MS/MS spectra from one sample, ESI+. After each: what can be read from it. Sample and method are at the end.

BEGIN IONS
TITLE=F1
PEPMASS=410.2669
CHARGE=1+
84.081 32
98.985 24
155.011 57 C3H8O5P+
238.253 999 C16H32N+
239.257 167
256.264 253 C16H34NO+
257.268 44
336.230 91 C16H35NO4P+
392.254 57 C19H39NO5P+
410.267 66 precursor
END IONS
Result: [M+H]+ of LPE O-14:1, C19H40NO6P. Confidence 0.93. RT = 353 s

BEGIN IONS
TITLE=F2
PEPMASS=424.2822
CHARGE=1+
84.081 34 C5H10N+
155.011 95 C3H8O5P+
252.268 999 C17H34N+
253.272 183
254.277 24
270.279 232 C17H36NO+
271.284 49
350.245 31 C17H37NO4P+
406.271 47 C20H41NO5P+
424.281 59 precursor
END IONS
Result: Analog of LPE O-16:1; mass difference -14.0157, -CH2. 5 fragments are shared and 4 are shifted. Formula C20H42NO6P, [M+H]+. Suggests one CH2 fewer (demethylated form or lower homolog). Treat the relationship as a lead only. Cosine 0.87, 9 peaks. RT = 370 s

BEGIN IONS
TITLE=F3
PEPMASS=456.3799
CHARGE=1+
123.081 37
142.123 233 C8H16NO+
171.151 48
181.084 73
187.150 39
199.180 51 C11H23N2O+
209.078 51
211.132 36
216.207 110 C11H26N3O+
280.226 45 C17H30NO2+
298.238 999 C17H32NO3+
299.244 117
369.315 60
438.367 40 C25H48N3O3+
439.351 609 C25H47N2O4+
440.358 118
441.358 36
456.380 751 precursor
END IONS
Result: C25H50N3O4+; most likely C25H49N3O4 as [M+H]+. No structure assigned. Likely class: Fatty Acyls. Confidence 0.84. RT = 274 s

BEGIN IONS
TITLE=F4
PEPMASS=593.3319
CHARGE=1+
110.058 21
166.084 20
180.102 24
194.083 21
209.077 21
285.158 26
323.146 28
343.166 289 C19H23N2O4+
344.173 542
345.180 691 C19H25N2O4+
346.186 121
385.185 22
468.255 201 C31H34NO3+
469.257 170 C28H37O6+
470.264 999 C26H36N3O5+
471.269 243
591.361 26
593.328 324 precursor
END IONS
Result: C33H45N4O6+; most likely C33H44N4O6 as [M+H]+. No structure assigned. Likely class: Tetrapyrroles and derivatives. Confidence 0.99. RT = 248 s.
Chance of each structure for C33H44N4O6 [M+H]+: Urobilinogen, CCC1=C(C)C(Cc2[nH]c(Cc3[nH]c(CC4NC(=O)C(C)=C4CC)c(C)c3CCC(=O)O)c(CCC(=O)O)c2C)NC1=O 0.49 | CCC1=C(C)C(Cc2[nH]c(Cc3[nH]c(CC4NC(=O)C(CC)=C4C)c(C)c3CCC(=O)O)c(CCC(=O)O)c2C)NC1=O 0.03 | CCC=C(C)C(Cc1[nH]c(C=C2N=C(CC3NC(=O)C(C)=C3CC)C(C)=C2CCC(=O)O)c(CCC(=O)O)c1C)NC=O 0.03 | other 0.45

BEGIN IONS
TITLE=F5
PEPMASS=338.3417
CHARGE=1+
69.071 403 C5H9+
81.070 432 C6H9+
83.086 999 C6H11+
93.070 506 C7H9+
95.086 685 C7H11+
97.065 526 C6H9O+
97.101 870 C7H13+
100.076 516 C5H10NO+
107.086 596 C8H11+
109.101 464 C8H13+
111.080 595 C7H11O+
114.091 536 C6H12NO+
121.101 626 C9H13+
125.096 396 C8H13O+
135.117 971 C10H15+
149.132 657 C11H17+
303.304 401 C22H39+
338.342 614 precursor
END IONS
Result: The ion is C22H44NO+. Likely class: Fatty Acyls. Confidence 1.00. RT = 542 s

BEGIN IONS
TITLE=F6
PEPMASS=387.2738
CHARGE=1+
178.121 295 C9H17NNaO+
179.122 25
183.060 36
196.130 46 C9H19NNaO2+
205.131 999 C10H18N2NaO+
206.135 102
211.059 25
223.141 34
385.219 40
END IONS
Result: The ion is C20H36N4NaO2+. Confidence 0.98. RT = 218 s

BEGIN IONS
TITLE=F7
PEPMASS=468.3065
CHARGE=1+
97.102 53 C7H13+
123.042 89
137.057 57
147.116 67 C11H15+
151.075 65 C9H11O2+
155.011 68 C3H8O5P+
161.098 64
237.112 67
251.089 82
258.216 53
281.134 65
296.293 139 C19H38NO+
313.276 53 C19H37O3+
327.289 999 C20H39O3+
328.293 246
329.294 67
411.209 68
465.291 67
END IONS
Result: Level 3: LPE 17:0 | C22H46NO7P | [M+H]+. RT = 398 s

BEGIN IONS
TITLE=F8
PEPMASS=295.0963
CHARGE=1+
107.049 132 C7H7O+
173.059 140 C11H9O2+
179.085 125
197.096 90 C14H13O+
207.080 234 C15H11O+
210.068 183
221.096 378 C16H13O+
222.099 85
225.091 558 C15H13O2+
226.096 74
239.106 90 C16H15O2+
249.092 654 C17H13O2+
250.094 121
253.087 67 C16H13O3+
267.101 999 C17H15O3+
268.105 154
277.086 242 C18H13O3+
295.096 261 precursor
END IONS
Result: The ion is C18H15O4+. Confidence 1.00. RT = 222 s

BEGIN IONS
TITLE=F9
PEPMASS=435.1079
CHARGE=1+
107.049 376 C7H7O+
108.054 38
153.018 51 C7H5O4+
311.055 224 C17H11O6+
312.060 47
323.055 491 C18H11O6+
324.060 155
371.091 85 C23H15O5+
384.062 95
385.068 33
399.086 508 C24H15O6+
400.088 126
401.073 46
402.072 229
403.079 48 C23H15O7+
417.097 999 C24H17O7+
418.100 225
435.108 130 precursor
END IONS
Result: C24H19O8+; most likely C24H18O8 as [M+H]+. No structure assigned. Confidence 0.94. RT = 241 s

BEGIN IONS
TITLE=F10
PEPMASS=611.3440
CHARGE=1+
193.084 53
194.079 54
267.806 57
277.097 46 C17H13N2O2+
301.153 113
329.147 47 C13H21N4O6+
343.167 235
344.173 561
345.177 92
450.242 53
468.248 999 C26H34N3O5+
469.251 413
470.254 59
486.251 68 C27H36NO7+
593.333 599 C33H45N4O6+
594.339 271
595.354 53
611.348 46 precursor
END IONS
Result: C33H47N4O7+; most likely C33H46N4O7 as [M+H]+. No structure assigned. Likely class: Tetrapyrroles and derivatives. Confidence 0.97. RT = 240 s.
Chance of each structure for C33H46N4O7 [M+H]+: CCC1C(C=C2NC(Cc3[nH]c(CC4NC(=O)C(C(C)O)=C4C)c(C)c3CCC(=O)O)=C(CCC(=O)O)C2C)NC(=O)C1C 0.06 | CC=C1C(O)NC(Cc2[nH]c(C=c3[nH]c(=C(O)C4NC(=O)C(C)C4CC)c(C)c3CCC(=O)O)c(CCC(=O)O)c2C)C1C 0.06 | other 0.88

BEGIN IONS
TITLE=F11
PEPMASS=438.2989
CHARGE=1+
95.085 66 C7H11+
98.982 57
119.085 68 C9H11+
121.102 86 C9H13+
123.042 72
123.117 69 C9H15+
139.077 62
155.008 66
163.112 68 C11H15O+
175.111 79 C12H15O+
205.125 60
209.079 59
266.285 999 C18H36N+
267.288 267
284.294 293 C18H38NO+
285.297 55
364.259 69 C18H39NO4P+
420.294 74
END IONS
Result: C21H45NO6P+; most likely C21H44NO6P as [M+H]+. No structure assigned. Likely class: Glycerophospholipids. Confidence 0.93. RT = 395 s

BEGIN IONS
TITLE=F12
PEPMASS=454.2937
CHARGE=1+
85.100 20
95.086 30
109.099 31
121.063 24
155.011 36
159.122 20
173.024 34
239.236 30
282.281 152 C18H36NO+
283.280 42
313.274 999 C19H37O3+
314.275 190
315.279 32
397.202 37
END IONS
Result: Level 3: LPE 16:0 | C21H44NO7P | [M+H]+. RT = 380 s

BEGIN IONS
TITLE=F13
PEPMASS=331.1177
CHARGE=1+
107.049 96 C7H7O+
145.065 75 C10H9O+
173.060 108 C11H9O2+
179.086 82 C14H11+
207.081 193 C15H11O+
210.067 97
221.096 354 C16H13O+
222.100 67
225.091 603 C15H13O2+
226.094 106
239.108 105 C16H15O2+
249.091 534 C17H13O2+
250.094 100
253.086 110 C16H13O3+
267.101 999 C17H15O3+
268.105 164
277.086 165 C18H13O3+
295.096 224 C18H15O4+
END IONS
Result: C18H19O6+; most likely C18H18O6 as [M+H]+. No structure assigned. Confidence 1.00. RT = 222 s

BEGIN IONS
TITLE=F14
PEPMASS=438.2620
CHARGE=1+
110.105 62
121.062 69
121.101 86 C9H13+
123.042 94
139.007 74
193.085 98
195.098 86
205.090 64
209.077 77
237.113 96
251.126 65
266.246 260 C17H32NO+
268.263 86 C17H34NO+
297.242 999 C18H33O3+
298.241 83
299.258 483 C18H35O3+
300.258 96
309.167 63
END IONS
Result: Level 3: LPE 15:1 | C20H40NO7P | [M+H]+. RT = 353 s

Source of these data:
Organism: Ceratotherium simum simum
MS platform: maXis
Preparation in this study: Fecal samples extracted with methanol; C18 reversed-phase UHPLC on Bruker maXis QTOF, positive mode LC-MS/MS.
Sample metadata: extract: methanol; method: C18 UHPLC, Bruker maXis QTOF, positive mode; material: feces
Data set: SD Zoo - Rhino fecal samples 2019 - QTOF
